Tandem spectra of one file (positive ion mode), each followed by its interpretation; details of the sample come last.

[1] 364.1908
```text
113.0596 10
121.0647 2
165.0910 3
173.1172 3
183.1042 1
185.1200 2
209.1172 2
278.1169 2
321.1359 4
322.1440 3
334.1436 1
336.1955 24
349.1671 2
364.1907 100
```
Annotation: Composition C23H26NO3+; not identified further. Elutes at 3.6 min.
Peaks:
- 364.1907: C23H26NO3+ precursor
- 336.1955: C22H26NO2+ (loss of CO)
- 334.1436: C21H20NO3+ (loss of C2H6)
- 322.1440: C20H20NO3+ (loss of C3H6)
- 321.1359: C20H19NO3+•
- 278.1169: C18H16NO2+ (loss of C5H10O)
- 209.1172: C12H17O3+ (loss of C11H9N)
- 173.1172: C9H17O3+ (loss of C14H9N)
- 165.0910: C10H13O2+ (loss of C13H13NO)
- 121.0647: C8H9O+
- 113.0596: C6H9O2+

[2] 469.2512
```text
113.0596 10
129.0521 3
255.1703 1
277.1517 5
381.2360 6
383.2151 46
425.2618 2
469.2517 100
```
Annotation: C21H38N2NaO8+; most likely C21H38N2O8 as [M+Na]+. No structure assigned. Likely class: Carboxylic acids and derivatives. Elutes at 3.8 min.
Peaks:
- 469.2517: C21H38N2NaO8+ precursor
- 425.2618: C20H38N2NaO6+ (loss of CO2)
- 383.2151: C17H32N2NaO6+ (loss of C4H6O2)
- 381.2360: C18H34N2NaO5+ (loss of C3H4O3)
- 277.1517: C13H22N2NaO3+ (loss of C8H16O5)
- 129.0521: C4H10NaO3+
- 113.0596: C6H9O2+

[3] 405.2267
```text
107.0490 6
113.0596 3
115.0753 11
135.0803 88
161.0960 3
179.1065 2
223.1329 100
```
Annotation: C23H33O6+; most likely C23H32O6 as [M+H]+. No structure assigned. Likely class: Benzene and substituted derivatives. Elutes at 3.8 min.
Peaks:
- 223.1329: C13H19O3+ (loss of C10H14O3)
- 135.0803: C9H11O+
- 115.0753: C6H11O2+
- 107.0490: C7H7O+
Chance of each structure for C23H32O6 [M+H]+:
- 0.30 CC(C)(c1ccc(OCCOCCO)cc1)c1ccc(OCCOCCO)cc1
- 0.18 COCC(O)COc1ccc(C(C)(C)c2ccc(OCC(O)COC)cc2)cc1
- 0.52 something else

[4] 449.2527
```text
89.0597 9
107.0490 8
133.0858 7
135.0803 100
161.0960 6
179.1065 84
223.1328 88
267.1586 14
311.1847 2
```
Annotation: C25H37O7+; most likely C25H36O7 as [M+H]+. No structure assigned. Likely class: Benzene and substituted derivatives. Elutes at 3.8 min.
Peaks:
- 267.1586: C15H23O4+ (loss of C10H14O3)
- 223.1328: C13H19O3+
- 179.1065: C11H15O2+
- 161.0960: C11H13O+
- 135.0803: C9H11O+
- 107.0490: C7H7O+
Chance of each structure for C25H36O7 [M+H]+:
- 0.14 CC(C)(c1ccc(OCCOCCO)cc1)c1ccc(OCCOCCOCCO)cc1 (in silico)
- 0.07 CC(C)(c1ccc(OCCOCCO)cc1)c1ccc(OCCOCCO)c(CCO)c1
- 0.05 CC(C)(c1ccc(OCCO)cc1)c1ccc(OCCOCCOCCOCCO)cc1 (in silico)
- 0.74 something else

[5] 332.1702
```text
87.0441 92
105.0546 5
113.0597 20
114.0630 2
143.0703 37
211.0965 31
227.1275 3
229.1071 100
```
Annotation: Composition C15H26NO7+; not identified further. Elutes at 3.9 min.
Peaks:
- 229.1071: C11H17O5+ (loss of C4H9NO2)
- 211.0965: C11H15O4+ (loss of C4H11NO3)
- 143.0703: C7H11O3+ (loss of C8H15NO4)
- 113.0597: C6H9O2+
- 105.0546: C4H9O3+
- 87.0441: C4H7O2+

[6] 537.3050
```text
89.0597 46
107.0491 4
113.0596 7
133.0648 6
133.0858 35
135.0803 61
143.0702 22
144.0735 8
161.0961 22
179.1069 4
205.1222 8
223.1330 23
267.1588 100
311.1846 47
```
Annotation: C29H45O9+; most likely C29H44O9 as [M+H]+. No structure assigned. Likely class: Benzene and substituted derivatives. Elutes at 3.9 min.
Peaks:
- 311.1846: C17H27O5+
- 267.1588: C15H23O4+
- 223.1330: C13H19O3+
- 205.1222: C13H17O2+
- 179.1069: C11H15O2+
- 161.0961: C11H13O+
- 143.0702: C7H11O3+
- 135.0803: C9H11O+
- 133.0858: C6H13O3+
- 133.0648: C9H9O+
- 113.0596: C6H9O2+
- 107.0491: C7H7O+
- 89.0597: C4H9O2+
Chance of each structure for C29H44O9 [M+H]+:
- 0.19 CC(C)(c1ccc(OCCOCCOCCO)cc1)c1ccc(OCCOCCOCCOCCO)cc1 (in silico)
- 0.07 CC(C)(c1ccc(OCCOCCOCCO)cc1)c1ccc(OCCOCCOCCO)c(CCO)c1
- 0.74 something else

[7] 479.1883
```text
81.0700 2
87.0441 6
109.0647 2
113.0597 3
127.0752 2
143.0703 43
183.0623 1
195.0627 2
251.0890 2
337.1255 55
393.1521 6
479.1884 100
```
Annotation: C22H32NaO10+; most likely C22H32O10 as [M+Na]+. No structure assigned. Elutes at 4.0 min.
Peaks:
- 479.1884: C22H32NaO10+ precursor
- 393.1521: C18H26NaO8+ (loss of C4H6O2)
- 337.1255: C15H22NaO7+ (loss of C7H10O3)
- 195.0627: C8H12NaO4+
- 143.0703: C7H11O3+
- 113.0597: C6H9O2+
- 87.0441: C4H7O2+
- 81.0700: C6H9+
Chance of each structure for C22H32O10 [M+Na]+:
- 0.08 C=C(C)C(=O)OCC(O)COC(=O)C1CCCCC1C(=O)OCC(O)COC(=O)C(=C)C
- 0.04 C=C(C)C(=O)OCC(O)COC(=O)C1CCC(C(=O)OCC(O)COC(=O)C(=C)C)CC1
- 0.03 C=C(C)C(=O)OCC(O)COC(=O)C(=C)CC(C)(C)C(=O)OCC(O)COC(=O)C(=C)C
- 0.85 something else

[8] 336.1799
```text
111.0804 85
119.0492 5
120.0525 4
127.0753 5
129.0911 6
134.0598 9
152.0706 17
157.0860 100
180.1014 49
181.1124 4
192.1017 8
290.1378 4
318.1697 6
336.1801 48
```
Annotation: C18H26NO5+; most likely C18H25NO5 as [M+H]+. No structure assigned. Elutes at 4.0 min.
Peaks:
- 336.1801: C18H26NO5+ precursor
- 318.1697: C18H24NO4+ (loss of H2O)
- 290.1378: C16H20NO4+ (loss of C2H6O)
- 192.1017: C11H14NO2+ (loss of C7H12O3)
- 180.1014: C10H14NO2+ (loss of C8H12O3)
- 157.0860: C8H13O3+ (loss of C10H13NO2)
- 152.0706: C8H10NO2+ (loss of C10H16O3)
- 134.0598: C8H8NO+
- 129.0911: C7H13O2+
- 127.0753: C7H11O2+
- 119.0492: C8H7O+
- 111.0804: C7H11O+

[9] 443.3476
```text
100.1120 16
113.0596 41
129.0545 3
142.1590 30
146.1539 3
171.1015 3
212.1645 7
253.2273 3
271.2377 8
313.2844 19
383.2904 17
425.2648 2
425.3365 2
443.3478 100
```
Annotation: Composition C24H47N2O5+; not identified further. Elutes at 4.1 min.
Peaks:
- 443.3478: C24H47N2O5+ precursor
- 425.3365: C24H45N2O4+ (loss of H2O)
- 383.2904: C21H39N2O4+ (loss of C3H8O)
- 313.2844: C18H37N2O2+ (loss of C6H10O3)
- 271.2377: C15H31N2O2+ (loss of C9H16O3)
- 253.2273: C15H29N2O+ (loss of C9H18O4)
- 212.1645: C12H22NO2+
- 171.1015: C9H15O3+
- 146.1539: C8H20NO+
- 142.1590: C9H20N+
- 129.0545: C6H9O3+
- 113.0596: C6H9O2+
- 100.1120: C6H14N+

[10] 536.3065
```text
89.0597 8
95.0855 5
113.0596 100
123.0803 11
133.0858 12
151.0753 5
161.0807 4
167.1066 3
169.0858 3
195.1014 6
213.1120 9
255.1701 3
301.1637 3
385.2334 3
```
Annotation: C25H46NO11+; most likely C25H42O11 as [M+NH4]+. No structure assigned. Likely class: Carboxylic acids and derivatives. Elutes at 4.1 min.
Peaks:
- 213.1120: C11H17O4+
- 195.1014: C11H15O3+
- 151.0753: C9H11O2+
- 133.0858: C6H13O3+
- 123.0803: C8H11O+
- 113.0596: C6H9O2+
- 95.0855: C7H11+
- 89.0597: C4H9O2+

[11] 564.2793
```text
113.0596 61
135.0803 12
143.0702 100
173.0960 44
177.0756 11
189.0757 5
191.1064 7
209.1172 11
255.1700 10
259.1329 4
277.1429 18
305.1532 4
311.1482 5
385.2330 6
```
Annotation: C29H42NO10+; most likely C29H38O10 as [M+NH4]+. No structure assigned. Likely class: Benzene and substituted derivatives. Elutes at 4.2 min.
Peaks:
- 311.1482: C16H23O6+
- 305.1532: C21H21O2+
- 277.1429: C16H21O4+
- 259.1329: C16H19O3+
- 209.1172: C12H17O3+
- 191.1064: C12H15O2+
- 189.0757: C8H13O5+
- 177.0756: C7H13O5+
- 173.0960: C12H13O+
- 143.0702: C7H11O3+
- 135.0803: C9H11O+
- 113.0596: C6H9O2+

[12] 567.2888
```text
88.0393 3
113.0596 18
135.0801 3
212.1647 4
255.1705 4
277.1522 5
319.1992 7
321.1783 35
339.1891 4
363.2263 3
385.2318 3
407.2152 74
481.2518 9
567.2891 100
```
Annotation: Not annotated. Elutes at 4.2 min.

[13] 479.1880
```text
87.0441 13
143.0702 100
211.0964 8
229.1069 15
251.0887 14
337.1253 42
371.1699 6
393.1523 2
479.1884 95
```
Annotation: C22H32NaO10+; most likely C22H32O10 as [M+Na]+. No structure assigned. Elutes at 4.6 min.
Peaks:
- 479.1884: C22H32NaO10+ precursor
- 371.1699: C18H27O8+ (loss of C4H5NaO2)
- 337.1253: C15H22NaO7+ (loss of C7H10O3)
- 251.0887: C11H16NaO5+
- 229.1069: C11H17O5+
- 211.0964: C11H15O4+
- 143.0702: C7H11O3+
- 87.0441: C4H7O2+
Chance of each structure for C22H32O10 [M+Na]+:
- 0.08 C=C(C)C(=O)OCC(O)COC(=O)C1CCCCC1C(=O)OCC(O)COC(=O)C(=C)C
- 0.04 C=C(C)C(=O)OCC(O)COC(=O)C1CCC(C(=O)OCC(O)COC(=O)C(=C)C)CC1
- 0.03 C=C(C)C(=O)OCC(O)COC(=O)C(=C)CC(C)(C)C(=O)OCC(O)COC(=O)C(=C)C
- 0.85 something else

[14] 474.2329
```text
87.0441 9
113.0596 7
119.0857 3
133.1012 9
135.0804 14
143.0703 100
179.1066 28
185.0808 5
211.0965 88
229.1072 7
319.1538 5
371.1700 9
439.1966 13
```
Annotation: C22H36NO10+; most likely C22H32O10 as [M+NH4]+. No structure assigned. Likely class: Carboxylic acids and derivatives. Elutes at 4.7 min.
Peaks:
- 439.1966: C22H31O9+ (loss of H2O + NH3)
- 371.1700: C18H27O8+ (loss of C4H9NO2)
- 229.1072: C11H17O5+
- 211.0965: C11H15O4+
- 185.0808: C9H13O4+
- 179.1066: C11H15O2+
- 143.0703: C7H11O3+
- 135.0804: C9H11O+
- 133.1012: C10H13+
- 113.0596: C6H9O2+
- 87.0441: C4H7O2+
Chance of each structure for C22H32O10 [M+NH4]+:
- 0.17 C=C(C)C(=O)OCC(O)COC(=O)C1CCCCC1C(=O)OCC(O)COC(=O)C(=C)C
- 0.12 C=C(C)C(=O)OCC(O)COC(=O)C1CCC(C(=O)OCC(O)COC(=O)C(=C)C)CC1
- 0.09 C=C(C)C(=O)OCC(O)COC(=O)C(=C)CC(C)(C)C(=O)OCC(O)COC(=O)C(=C)C
- 0.62 something else

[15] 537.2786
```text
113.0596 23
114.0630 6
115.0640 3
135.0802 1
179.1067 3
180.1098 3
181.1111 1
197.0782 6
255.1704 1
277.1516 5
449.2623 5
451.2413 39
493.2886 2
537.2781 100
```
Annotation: C25H42N2NaO9+; most likely C25H42N2O9 as [M+Na]+. No structure assigned. Likely class: Carboxylic acids and derivatives. Elutes at 4.8 min.
Peaks:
- 537.2781: C25H42N2NaO9+ precursor
- 493.2886: C24H42N2NaO7+ (loss of CO2)
- 451.2413: C21H36N2NaO7+ (loss of C4H6O2)
- 449.2623: C22H38N2NaO6+ (loss of C3H4O3)
- 277.1516: C13H22N2NaO3+
- 197.0782: C8H14NaO4+
- 179.1067: C11H15O2+
- 113.0596: C6H9O2+

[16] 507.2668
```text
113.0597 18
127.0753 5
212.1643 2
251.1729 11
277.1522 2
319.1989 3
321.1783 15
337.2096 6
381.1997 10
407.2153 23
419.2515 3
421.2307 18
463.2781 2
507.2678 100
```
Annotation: C24H40N2NaO8+; most likely C24H40N2O8 as [M+Na]+. No structure assigned. Likely class: Carboxylic acids and derivatives. Elutes at 4.9 min.
Peaks:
- 507.2678: C24H40N2NaO8+ precursor
- 463.2781: C23H40N2NaO6+ (loss of CO2)
- 421.2307: C20H34N2NaO6+ (loss of C4H6O2)
- 419.2515: C21H36N2NaO5+ (loss of C3H4O3)
- 407.2153: C19H32N2NaO6+ (loss of C5H8O2)
- 381.1997: C17H30N2NaO6+ (loss of C7H10O2)
- 337.2096: C16H30N2NaO4+ (loss of C8H10O4)
- 321.1783: C15H26N2NaO4+ (loss of C9H14O4)
- 319.1989: C16H28N2NaO3+ (loss of C8H12O5)
- 277.1522: C13H22N2NaO3+
- 251.1729: C12H24N2NaO2+
- 212.1643: C12H22NO2+
- 127.0753: C7H11O2+
- 113.0597: C6H9O2+

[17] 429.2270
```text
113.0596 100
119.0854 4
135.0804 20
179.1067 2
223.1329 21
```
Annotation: Composition C25H33O6+; not identified further. Likely class: Benzene and substituted derivatives. Elutes at 5.0 min.
Peaks:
- 223.1329: C13H19O3+
- 135.0804: C9H11O+
- 113.0596: C6H9O2+

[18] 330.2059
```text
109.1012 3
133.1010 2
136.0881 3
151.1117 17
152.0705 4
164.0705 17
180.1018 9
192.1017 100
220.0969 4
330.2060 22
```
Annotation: Composition C20H28NO3+; not identified further. Likely class: Benzene and substituted derivatives. Elutes at 5.4 min.
Peaks:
- 330.2060: C20H28NO3+ precursor
- 192.1017: C11H14NO2+ (loss of C9H14O)
- 180.1018: C10H14NO2+ (loss of C10H14O)
- 164.0705: C9H10NO2+ (loss of C11H18O)
- 152.0705: C8H10NO2+ (loss of C12H18O)
- 151.1117: C10H15O+ (loss of C10H13NO2)

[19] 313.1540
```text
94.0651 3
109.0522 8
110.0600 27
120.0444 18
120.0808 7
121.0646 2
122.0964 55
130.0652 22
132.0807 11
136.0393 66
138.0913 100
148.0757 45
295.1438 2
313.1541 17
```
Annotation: Putatively Hostavin VSU P (C18H20N2O3, [M+H]+): CCOc1ccccc1NC(=O)C(=O)Nc1ccccc1CC. Elutes at 5.5 min.
Peaks:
- 313.1541: C18H21N2O3+ precursor
- 148.0757: C9H10NO+ (piece *C(=O)Nc1ccccc1CC)
- 138.0913: C8H12NO+ (piece *Nc1ccccc1OCC)
- 136.0393: C7H6NO2+ (loss of C11H15NO)
- 132.0807: C9H10N+ (loss of C9H11NO3)
- 130.0652: C9H8N+ (loss of C9H13NO3)
- 122.0964: C8H12N+ (piece *Nc1ccccc1CC)
- 121.0646: C8H9O+ (piece *c1ccccc1OCC)
- 120.0808: C8H10N+ (piece *Nc1ccccc1CC)
- 120.0444: C7H6NO+ (loss of C11H15NO2)
- 110.0600: C6H8NO+
- 94.0651: C6H8N+

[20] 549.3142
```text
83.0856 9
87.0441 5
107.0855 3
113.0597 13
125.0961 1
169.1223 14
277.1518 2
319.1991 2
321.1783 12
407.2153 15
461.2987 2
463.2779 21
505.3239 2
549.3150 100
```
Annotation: C27H46N2NaO8+; most likely C27H46N2O8 as [M+Na]+. No structure assigned. Likely class: Carboxylic acids and derivatives. Elutes at 5.5 min.
Peaks:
- 549.3150: C27H46N2NaO8+ precursor
- 505.3239: C26H46N2NaO6+ (loss of CO2)
- 463.2779: C23H40N2NaO6+ (loss of C4H6O2)
- 461.2987: C24H42N2NaO5+ (loss of C3H4O3)
- 407.2153: C19H32N2NaO6+ (loss of C8H14O2)
- 321.1783: C15H26N2NaO4+
- 319.1991: C16H28N2NaO3+
- 277.1518: C13H22N2NaO3+
- 169.1223: C10H17O2+
- 125.0961: C8H13O+
- 113.0597: C6H9O2+
- 107.0855: C8H11+
- 87.0441: C4H7O2+
- 83.0856: C6H11+

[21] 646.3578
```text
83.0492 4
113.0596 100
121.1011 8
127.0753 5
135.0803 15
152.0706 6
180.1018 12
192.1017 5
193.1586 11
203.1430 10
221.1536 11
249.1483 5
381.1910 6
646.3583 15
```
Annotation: Composition C35H52NO10+; not identified further. Elutes at 5.8 min.
Peaks:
- 646.3583: C35H52NO10+ precursor
- 381.1910: C20H29O7+
- 249.1483: C15H21O3+
- 221.1536: C14H21O2+
- 203.1430: C14H19O+
- 193.1586: C13H21O+
- 192.1017: C11H14NO2+
- 180.1018: C10H14NO2+
- 152.0706: C8H10NO2+
- 135.0803: C9H11O+
- 127.0753: C7H11O2+
- 121.1011: C9H13+
- 113.0596: C6H9O2+

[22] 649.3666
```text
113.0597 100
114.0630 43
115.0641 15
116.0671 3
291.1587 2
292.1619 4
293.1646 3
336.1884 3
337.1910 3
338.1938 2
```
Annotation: No confident match or formula. Elutes at 5.9 min.

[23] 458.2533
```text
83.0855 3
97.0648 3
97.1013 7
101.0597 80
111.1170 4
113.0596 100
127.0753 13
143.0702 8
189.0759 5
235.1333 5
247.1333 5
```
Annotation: Composition C26H36NO6+; not identified further. Likely class: Benzene and substituted derivatives. Elutes at 5.9 min.
Peaks:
- 247.1333: C15H19O3+
- 235.1333: C14H19O3+
- 189.0759: C8H13O5+
- 143.0702: C7H11O3+
- 127.0753: C7H11O2+
- 113.0596: C6H9O2+
- 111.1170: C8H15+
- 101.0597: C5H9O2+
- 97.1013: C7H13+

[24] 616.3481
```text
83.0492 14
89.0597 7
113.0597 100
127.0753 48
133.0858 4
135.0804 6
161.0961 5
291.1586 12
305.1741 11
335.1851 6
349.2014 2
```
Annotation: Level 3: related to the [M+NH4]+ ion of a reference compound, C=C(C)C(=O)OCCOCCOCCOc1ccc(C(C)(C)c2ccc(OCCOCCOCCOC(=O)C(=C)C)cc2)cc1, with -CH2O (-30.0106 Da). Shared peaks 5, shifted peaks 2. So [M+NH4]+ of C34H46O9. The formula is firmer than the structure. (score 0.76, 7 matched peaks). Elutes at 5.9 min.
Peaks:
- 349.2014: C20H29O5+
- 335.1851: C19H27O5+
- 305.1741: C18H25O4+
- 291.1586: C17H23O4+
- 161.0961: C11H13O+
- 135.0804: C9H11O+
- 127.0753: C7H11O2+
- 113.0597: C6H9O2+
- 83.0492: C5H7O+

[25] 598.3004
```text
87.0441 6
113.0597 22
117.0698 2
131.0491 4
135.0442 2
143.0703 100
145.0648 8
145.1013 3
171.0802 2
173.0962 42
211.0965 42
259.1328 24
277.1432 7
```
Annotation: C33H44NO9+; most likely C33H40O9 as [M+NH4]+. No structure assigned. Likely class: Benzene and substituted derivatives. Elutes at 6.1 min.
Peaks:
- 277.1432: C16H21O4+
- 259.1328: C16H19O3+
- 211.0965: C11H15O4+
- 173.0962: C12H13O+
- 145.0648: C10H9O+
- 143.0703: C7H11O3+
- 113.0597: C6H9O2+
- 87.0441: C4H7O2+
Chance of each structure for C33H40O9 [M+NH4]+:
- 0.47 C=C(C)C(=O)OCC(O)COc1ccc(C(C)(C)c2ccc(OCC(COC(=O)C(=C)C)OC(=O)C(=C)C)cc2)cc1
- 0.06 C=C(C)OC(=O)CC(O)COc1ccc(C(C)(C)c2ccc(OCC(COC(=O)C(=C)C)OC(=O)C(=C)C)cc2)cc1
- 0.47 something else

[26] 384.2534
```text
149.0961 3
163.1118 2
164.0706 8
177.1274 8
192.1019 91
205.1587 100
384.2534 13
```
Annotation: C24H34NO3+; most likely C24H33NO3 as [M+H]+. No structure assigned. Elutes at 6.2 min.
Peaks:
- 384.2534: C24H34NO3+ precursor
- 205.1587: C14H21O+ (loss of C10H13NO2)
- 192.1019: C11H14NO2+ (loss of C13H20O)
- 177.1274: C12H17O+
- 164.0706: C9H10NO2+

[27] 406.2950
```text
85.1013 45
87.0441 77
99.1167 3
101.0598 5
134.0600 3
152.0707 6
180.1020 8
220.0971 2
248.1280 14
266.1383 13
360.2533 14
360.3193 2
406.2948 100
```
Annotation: C24H40NO4+; most likely C24H39NO4 as [M+H]+. No structure assigned. Elutes at 6.8 min.
Peaks:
- 406.2948: C24H40NO4+ precursor
- 360.2533: C22H34NO3+ (loss of C2H6O)
- 266.1383: C14H20NO4+ (loss of C10H20)
- 248.1280: C14H18NO3+ (loss of C10H22O)
- 180.1020: C10H14NO2+
- 152.0707: C8H10NO2+
- 101.0598: C5H9O2+
- 87.0441: C4H7O2+
- 85.1013: C6H13+

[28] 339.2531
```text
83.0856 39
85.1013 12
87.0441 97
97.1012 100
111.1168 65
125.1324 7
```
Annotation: C20H35O4+; most likely C20H34O4 as [M+H]+. No structure assigned. Likely class: Fatty Acyls. Elutes at 6.9 min.
Peaks:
- 125.1324: C9H17+
- 111.1168: C8H15+
- 97.1012: C7H13+
- 87.0441: C4H7O2+
- 85.1013: C6H13+
- 83.0856: C6H11+
Chance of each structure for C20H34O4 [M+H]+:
- 0.15 12-(2-methylprop-2-enoyloxy)dodecyl 2-methylprop-2-enoate, C=C(C)C(=O)OCCCCCCCCCCCCOC(=O)C(=C)C
- 0.85 something else

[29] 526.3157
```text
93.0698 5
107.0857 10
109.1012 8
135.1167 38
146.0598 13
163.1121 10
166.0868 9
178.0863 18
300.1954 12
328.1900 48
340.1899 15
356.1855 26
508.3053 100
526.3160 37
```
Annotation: Composition C31H44NO6+; not identified further. Elutes at 7.1 min.
Peaks:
- 526.3160: C31H44NO6+ precursor
- 508.3053: C31H42NO5+ (loss of H2O)
- 356.1855: C21H26NO4+ (loss of C10H18O2)
- 340.1899: C21H26NO3+ (loss of C10H18O3)
- 328.1900: C20H26NO3+ (loss of C11H18O3)
- 300.1954: C19H26NO2+
- 178.0863: C10H12NO2+
- 166.0868: C9H12NO2+
- 163.1121: C11H15O+
- 146.0598: C9H8NO+
- 135.1167: C10H15+
- 109.1012: C8H13+
- 107.0857: C8H11+
- 93.0698: C7H9+

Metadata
Sample origin: Homo sapiens
Instrument: Q Exactive
Preparation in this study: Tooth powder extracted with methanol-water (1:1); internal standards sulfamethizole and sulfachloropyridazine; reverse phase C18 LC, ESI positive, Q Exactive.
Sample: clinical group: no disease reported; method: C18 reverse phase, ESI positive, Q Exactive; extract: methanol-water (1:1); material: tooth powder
Project: phase2 1000 teeth
Tags: Teeth, Stains
Repository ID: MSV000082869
